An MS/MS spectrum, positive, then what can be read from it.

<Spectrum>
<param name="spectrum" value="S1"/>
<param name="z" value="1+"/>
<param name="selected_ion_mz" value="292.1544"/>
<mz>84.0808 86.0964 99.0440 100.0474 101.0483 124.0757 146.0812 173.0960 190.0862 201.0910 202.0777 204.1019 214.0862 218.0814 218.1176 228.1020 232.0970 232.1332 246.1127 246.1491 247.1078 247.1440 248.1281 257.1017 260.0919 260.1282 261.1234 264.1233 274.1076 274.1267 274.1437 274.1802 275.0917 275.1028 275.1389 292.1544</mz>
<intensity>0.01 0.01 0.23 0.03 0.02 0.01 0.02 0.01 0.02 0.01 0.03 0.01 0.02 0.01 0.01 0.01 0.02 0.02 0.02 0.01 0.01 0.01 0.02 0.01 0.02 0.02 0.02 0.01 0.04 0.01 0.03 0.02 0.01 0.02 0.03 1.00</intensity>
<annotation>"C5H10N+" "C5H12N+" "C5H7O2+ loss of C11H15NO2" "" "" "C7H10NO+ loss of C9H12O3" "C6H12NO3+ loss of C10H10O" "" "C11H12NO2+ loss of C5H10O2" "C13H13O2+ loss of C3H9NO2" "" "C12H14NO2+ loss of C4H8O2" "C13H12NO2+ loss of C3H10O2" "" "C13H16NO2+ loss of C3H6O2" "C14H14NO2+ loss of C2H8O2" "C13H14NO3+ loss of C3H8O" "C14H18NO2+ loss of C2H4O2" "C14H16NO3+ loss of C2H6O" "C15H20NO2+ loss of CH2O2" "" "" "C14H18NO3+ loss of C2H4O" "" "" "C15H18NO3+ loss of CH4O" "" "C14H18NO4+ loss of C2H4" "" "" "C16H20NO3+ loss of H2O" "" "" "" "" "C16H22NO4+ (precursor)"</annotation>
</Spectrum>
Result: Composition C16H22NO4+; not identified further. Eluted at 194 s.

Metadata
MS platform: Orbitrap Exploris 120
Preparation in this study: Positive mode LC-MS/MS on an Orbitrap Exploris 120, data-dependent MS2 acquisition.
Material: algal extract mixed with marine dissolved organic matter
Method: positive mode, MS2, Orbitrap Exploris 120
Data set: DOM Interlab LCMS Study - Lab 19
Keywords: Marine DOM, Algal Extract, Interlab LCMS Study
